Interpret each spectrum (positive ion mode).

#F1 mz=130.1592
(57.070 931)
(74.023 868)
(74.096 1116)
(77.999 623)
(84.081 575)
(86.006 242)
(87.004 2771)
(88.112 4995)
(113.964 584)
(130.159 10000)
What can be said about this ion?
Composition C8H20N+; not identified further. Likely class: Organonitrogen compounds. Observed at 395 s.
Peak formulas, by exact mass: 57.070: C4H9+ (C4H11N lost); 74.096: C4H12N+ (C4H8 lost); 88.112: C5H14N+ (C3H6 lost); 130.159: C8H20N+ (precursor)

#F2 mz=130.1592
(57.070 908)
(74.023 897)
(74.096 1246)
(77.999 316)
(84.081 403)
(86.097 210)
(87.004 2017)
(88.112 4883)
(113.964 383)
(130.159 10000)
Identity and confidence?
Composition C8H20N+; not identified further. Likely class: Organonitrogen compounds. Observed at 391 s.
Peak formulas, by exact mass: 57.070: C4H9+ (C4H11N lost); 74.096: C4H12N+ (C4H8 lost); 86.097: C5H12N+ (C3H8 lost); 88.112: C5H14N+ (C3H6 lost); 130.159: C8H20N+ (precursor)

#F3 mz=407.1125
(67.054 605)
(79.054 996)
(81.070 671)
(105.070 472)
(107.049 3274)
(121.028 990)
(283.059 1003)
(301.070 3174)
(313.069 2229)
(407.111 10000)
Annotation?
Ion C23H19O7+, likely [M+H]+ of C23H18O7; structure open. Observed at 384 s.
Candidates for C23H18O7 [M+H]+, with the chance of each: COc1cc(O)c2c(=O)c(O)c(-c3ccc(O)cc3)oc2c1Cc1ccccc1O (in silico), p=11%; something else, p=89%
Peak formulas, by exact mass: 67.054: C5H7+; 79.054: C6H7+; 81.070: C6H9+; 105.070: C8H9+; 107.049: C7H7O+; 121.028: C7H5O2+; 283.059: C16H11O5+; 301.070: C16H13O6+; 313.069: C17H13O6+ (C6H6O lost); 407.111: C23H19O7+ (precursor)

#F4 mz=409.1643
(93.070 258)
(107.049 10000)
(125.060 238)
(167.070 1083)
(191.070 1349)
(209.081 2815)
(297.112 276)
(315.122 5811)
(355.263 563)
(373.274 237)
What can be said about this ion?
Ion C24H25O6+, likely [M+H]+ of C24H24O6; structure open. Observed at 383 s.
Peak formulas, by exact mass: 107.049: C7H7O+; 167.070: C9H11O3+; 191.070: C11H11O3+; 209.081: C11H13O4+; 315.122: C18H19O5+ (C6H6O lost)

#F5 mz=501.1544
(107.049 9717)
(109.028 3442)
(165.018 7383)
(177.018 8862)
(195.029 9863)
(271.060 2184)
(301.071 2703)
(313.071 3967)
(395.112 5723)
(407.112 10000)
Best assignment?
Ion C29H25O8+, likely [M+H]+ of C29H24O8; structure open. Observed at 383 s.
Candidates for C29H24O8 [M+H]+, with the chance of each: gericudranin D, O=C1c2c(O)c(Cc3ccc(O)cc3)c(O)c(Cc3ccc(O)cc3)c2OC(c2ccc(O)cc2)C1O, p=13%; something else, p=87%
Peak formulas, by exact mass: 107.049: C7H7O+; 109.028: C6H5O2+; 165.018: C8H5O4+; 177.018: C9H5O4+; 195.029: C9H7O5+; 271.060: C15H11O5+; 301.071: C16H13O6+; 313.071: C17H13O6+; 395.112: C22H19O7+; 407.112: C23H19O7+ (C6H6O lost)

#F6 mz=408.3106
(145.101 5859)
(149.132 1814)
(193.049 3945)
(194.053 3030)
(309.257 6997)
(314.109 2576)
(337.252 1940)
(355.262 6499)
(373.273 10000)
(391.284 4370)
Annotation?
[M+NH4]+, C24H38O4, CC(CCC(=O)O)C1CCC2C3CCC4CC(O)CCC4(C)C3CC(=O)C12C, 12-Ketolithocholic acid [level 2]. Class: Lipids and lipid-like molecules / Steroids and steroid derivatives. Observed at 398 s.
Peak formulas, by exact mass: 145.101: C11H13+; 149.132: C11H17+; 309.257: C23H33+ (CH9NO4 lost); 337.252: C24H33O+ (H9NO3 lost); 355.262: C24H35O2+ (2 H2O + NH3 lost); 373.273: C24H37O3+ (H2O + NH3 lost); 391.284: C24H39O4+ (NH3 lost)

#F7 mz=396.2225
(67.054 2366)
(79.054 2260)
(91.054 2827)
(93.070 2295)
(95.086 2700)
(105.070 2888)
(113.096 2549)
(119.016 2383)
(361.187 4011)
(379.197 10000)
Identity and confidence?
Level 4: C17H30O9 | [M+NH4]+. Observed at 388 s.
Peak formulas, by exact mass: 67.054: C5H7+; 79.054: C6H7+; 91.054: C7H7+; 93.070: C7H9+; 95.086: C7H11+; 105.070: C8H9+; 113.096: C7H13O+; 361.187: C17H29O8+ (H2O + NH3 lost); 379.197: C17H31O9+ (NH3 lost)

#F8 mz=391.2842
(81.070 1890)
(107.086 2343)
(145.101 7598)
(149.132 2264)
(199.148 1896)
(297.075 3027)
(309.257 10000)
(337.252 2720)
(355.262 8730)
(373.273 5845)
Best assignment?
Level 2: 12-Ketolithocholic acid | C24H38O4 | [M+H]+ | CC(CCC(=O)O)C1CCC2C3CCC4CC(O)CCC4(C)C3CC(=O)C12C. (Lipids and lipid-like molecules > Steroids and steroid derivatives) Co-elutes with F6, which gives this ion as a fragment: possibly formed in the source. Observed at 397 s.
Peak formulas, by exact mass: 81.070: C6H9+; 107.086: C8H11+; 145.101: C11H13+; 149.132: C11H17+; 199.148: C15H19+; 309.257: C23H33+ (CH6O4 lost); 337.252: C24H33O+ (3 H2O lost); 355.262: C24H35O2+ (2 H2O lost); 373.273: C24H37O3+ (H2O lost)

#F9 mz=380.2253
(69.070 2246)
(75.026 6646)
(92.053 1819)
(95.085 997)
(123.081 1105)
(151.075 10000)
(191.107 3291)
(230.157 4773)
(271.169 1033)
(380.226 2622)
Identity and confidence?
Composition C21H34NO3S+; not identified further. Observed at 393 s.
Peak formulas, by exact mass: 69.070: C5H9+; 75.026: C3H7S+; 92.053: C3H10NS+; 95.085: C7H11+; 123.081: C8H11O+; 151.075: C9H11O2+; 191.107: C12H15O2+; 230.157: C12H24NOS+; 271.169: C18H23O2+; 380.226: C21H34NO3S+ (precursor)

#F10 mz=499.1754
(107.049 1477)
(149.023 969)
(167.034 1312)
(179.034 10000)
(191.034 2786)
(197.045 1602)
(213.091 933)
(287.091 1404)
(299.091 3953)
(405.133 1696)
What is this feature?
Ion C30H27O7+, likely [M+H]+ of C30H26O7; structure open. Likely class: Diarylheptanoids. Observed at 389 s.
Candidates for C30H26O7 [M+H]+, with the chance of each: COc1c(Cc2ccccc2O)c(O)c2c(c1Cc1ccccc1O)OC(c1ccc(O)cc1)CC2=O (in silico), p=4%; COc1c(Cc2ccccc2O)c(O)c(Cc2ccccc2O)c(O)c1C(=O)C=Cc1cccc(O)c1 (in silico), p=3%; COc1c(Cc2ccccc2O)c(O)c(Cc2ccccc2O)c2c1C(=O)CC(c1ccc(O)cc1)O2 (in silico), p=3%; something else, p=90%
Peak formulas, by exact mass: 107.049: C7H7O+; 149.023: C8H5O3+; 167.034: C8H7O4+; 179.034: C9H7O4+; 191.034: C10H7O4+; 197.045: C9H9O5+; 213.091: C14H13O2+; 287.091: C16H15O5+; 299.091: C17H15O5+; 405.133: C24H21O6+ (C6H6O lost)

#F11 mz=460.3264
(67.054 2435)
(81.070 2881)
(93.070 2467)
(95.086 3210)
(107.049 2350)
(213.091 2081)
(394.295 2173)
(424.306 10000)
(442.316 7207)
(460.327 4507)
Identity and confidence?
Composition C24H46NO7+; not identified further. Observed at 386 s.
Peak formulas, by exact mass: 67.054: C5H7+; 81.070: C6H9+; 93.070: C7H9+; 95.086: C7H11+; 107.049: C7H7O+; 213.091: C14H13O2+; 394.295: C23H40NO4+ (CH6O3 lost); 424.306: C24H42NO5+ (2 H2O lost); 442.316: C24H44NO6+ (H2O lost); 460.327: C24H46NO7+ (precursor)

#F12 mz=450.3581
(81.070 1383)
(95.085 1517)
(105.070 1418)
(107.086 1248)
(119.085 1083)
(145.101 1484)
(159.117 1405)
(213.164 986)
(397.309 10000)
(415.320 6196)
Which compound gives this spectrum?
Composition C27H48NO4+; not identified further. Likely class: Steroids and steroid derivatives. Observed at 391 s.
Peak formulas, by exact mass: 81.070: C6H9+; 95.085: C7H11+; 105.070: C8H9+; 107.086: C8H11+; 119.085: C9H11+; 145.101: C11H13+; 159.117: C12H15+; 213.164: C16H21+; 397.309: C27H41O2+ (2 H2O + NH3 lost); 415.320: C27H43O3+ (H2O + NH3 lost)

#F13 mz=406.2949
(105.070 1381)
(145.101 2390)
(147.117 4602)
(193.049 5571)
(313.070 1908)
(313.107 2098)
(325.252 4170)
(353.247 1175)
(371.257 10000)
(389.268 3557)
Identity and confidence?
Ion C24H40NO4+, likely [M+NH4]+ of C24H36O4; structure open. Likely class: Steroids and steroid derivatives. Observed at 397 s.
Candidates for C24H36O4 [M+NH4]+, with the chance of each: 3,12-Diketocholanic acid, CC(CCC(=O)O)C1CCC2C3CCC4CC(=O)CCC4(C)C3CC(=O)C12C, p=48%; 3,7-Diketocholanic acid, CC(CCC(=O)O)C1CCC2C3C(=O)CC4CC(=O)CCC4(C)C3CCC12C, p=9%; CC(CCC(=O)O)C1CCC2C3CCC4CCCC(=O)C4(C)C3CC(=O)C12C, p=3%; 3,6-Diketocholanic acid, CC(CCC(=O)O)C1CCC2C3CC(=O)C4CC(=O)CCC4(C)C3CCC12C, p=3%; something else, p=37%
Peak formulas, by exact mass: 105.070: C8H9+; 145.101: C11H13+; 147.117: C11H15+; 193.049: C10H9O4+; 325.252: C23H33O+ (CH7NO3 lost); 353.247: C24H33O2+ (2 H2O + NH3 lost); 371.257: C24H35O3+ (H2O + NH3 lost); 389.268: C24H37O4+ (NH3 lost)

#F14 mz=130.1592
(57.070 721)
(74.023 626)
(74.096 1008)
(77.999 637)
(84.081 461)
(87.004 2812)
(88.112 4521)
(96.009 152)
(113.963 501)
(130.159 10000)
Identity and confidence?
Composition C8H20N+; not identified further. Observed at 387 s.
Peak formulas, by exact mass: 57.070: C4H9+ (C4H11N lost); 74.096: C4H12N+ (C4H8 lost); 88.112: C5H14N+ (C3H6 lost); 130.159: C8H20N+ (precursor)

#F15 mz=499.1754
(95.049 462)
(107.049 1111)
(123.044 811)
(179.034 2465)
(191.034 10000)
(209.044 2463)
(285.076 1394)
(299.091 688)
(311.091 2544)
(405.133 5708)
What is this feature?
Ion C30H27O7+, likely [M+H]+ of C30H26O7; structure open. Likely class: Diarylheptanoids. Observed at 393 s.
Candidates for C30H26O7 [M+H]+, with the chance of each: COc1c(Cc2ccccc2O)c(O)c(Cc2ccccc2O)c2c1C(=O)CC(c1ccc(O)cc1)O2 (in silico), p=7%; COc1c(Cc2ccccc2O)c(O)c2c(c1Cc1ccccc1O)OC(c1ccc(O)cc1)CC2=O (in silico), p=6%; something else, p=87%
Peak formulas, by exact mass: 95.049: C6H7O+; 107.049: C7H7O+; 123.044: C7H7O2+; 179.034: C9H7O4+; 191.034: C10H7O4+; 209.044: C10H9O5+; 285.076: C16H13O5+; 299.091: C17H15O5+; 311.091: C18H15O5+; 405.133: C24H21O6+ (C6H6O lost)

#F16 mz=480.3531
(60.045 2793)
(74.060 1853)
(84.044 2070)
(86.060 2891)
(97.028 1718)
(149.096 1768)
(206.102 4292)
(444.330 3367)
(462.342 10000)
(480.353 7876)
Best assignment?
Composition C24H50NO8+; not identified further. Observed at 390 s.
Peak formulas, by exact mass: 60.045: C2H6NO+; 74.060: C3H8NO+; 84.044: C4H6NO+; 86.060: C4H8NO+; 97.028: C5H5O2+; 149.096: C10H13O+; 206.102: C8H16NO5+; 444.330: C24H46NO6+ (2 H2O lost); 462.342: C24H48NO7+ (H2O lost); 480.353: C24H50NO8+ (precursor)

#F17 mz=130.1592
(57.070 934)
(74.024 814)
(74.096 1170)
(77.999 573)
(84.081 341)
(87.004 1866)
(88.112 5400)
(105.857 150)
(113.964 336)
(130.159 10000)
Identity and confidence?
Composition C8H20N+; not identified further. Likely class: Organonitrogen compounds. Observed at 383 s.
Peak formulas, by exact mass: 57.070: C4H9+ (C4H11N lost); 74.096: C4H12N+ (C4H8 lost); 88.112: C5H14N+ (C3H6 lost); 130.159: C8H20N+ (precursor)

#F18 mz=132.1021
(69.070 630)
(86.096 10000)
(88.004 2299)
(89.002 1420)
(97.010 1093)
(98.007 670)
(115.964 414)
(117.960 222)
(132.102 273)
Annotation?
Ion C6H14NO2+, likely [M+H]+ of C6H13NO2; structure open. Observed at 383 s.
Candidates for C6H13NO2 [M+H]+, with the chance of each: Leucine, CC(C)CC(N)C(=O)O, p=13%; Isoleucine, CCC(C)C(N)C(=O)O, p=6%; Norleucine, CCCCC(N)C(=O)O, p=4%; something else, p=77%
Peak formulas, by exact mass: 69.070: C5H9+ (CH5NO2 lost); 86.096: C5H12N+ (CH2O2 lost); 132.102: C6H14NO2+ (precursor)

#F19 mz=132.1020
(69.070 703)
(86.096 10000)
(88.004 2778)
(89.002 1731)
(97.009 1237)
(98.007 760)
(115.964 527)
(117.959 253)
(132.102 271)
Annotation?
Ion C6H14NO2+, likely [M+H]+ of C6H13NO2; structure open. Observed at 387 s.
Candidates for C6H13NO2 [M+H]+, with the chance of each: Leucine, CC(C)CC(N)C(=O)O, p=13%; Isoleucine, CCC(C)C(N)C(=O)O, p=6%; Norleucine, CCCCC(N)C(=O)O, p=4%; something else, p=77%
Peak formulas, by exact mass: 69.070: C5H9+ (CH5NO2 lost); 86.096: C5H12N+ (CH2O2 lost); 132.102: C6H14NO2+ (precursor)

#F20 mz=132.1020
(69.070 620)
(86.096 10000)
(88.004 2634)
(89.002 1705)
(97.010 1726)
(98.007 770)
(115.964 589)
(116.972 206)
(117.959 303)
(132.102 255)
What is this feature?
Ion C6H14NO2+, likely [M+H]+ of C6H13NO2; structure open. Likely class: Carboxylic acids and derivatives. Observed at 394 s.
Candidates for C6H13NO2 [M+H]+, with the chance of each: Leucine, CC(C)CC(N)C(=O)O, p=13%; Isoleucine, CCC(C)C(N)C(=O)O, p=6%; Norleucine, CCCCC(N)C(=O)O, p=4%; something else, p=77%
Peak formulas, by exact mass: 69.070: C5H9+ (CH5NO2 lost); 86.096: C5H12N+ (CH2O2 lost); 132.102: C6H14NO2+ (precursor)

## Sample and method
Organism or sample type: Mus musculus
Mass spectrometer: Q Exactive
Study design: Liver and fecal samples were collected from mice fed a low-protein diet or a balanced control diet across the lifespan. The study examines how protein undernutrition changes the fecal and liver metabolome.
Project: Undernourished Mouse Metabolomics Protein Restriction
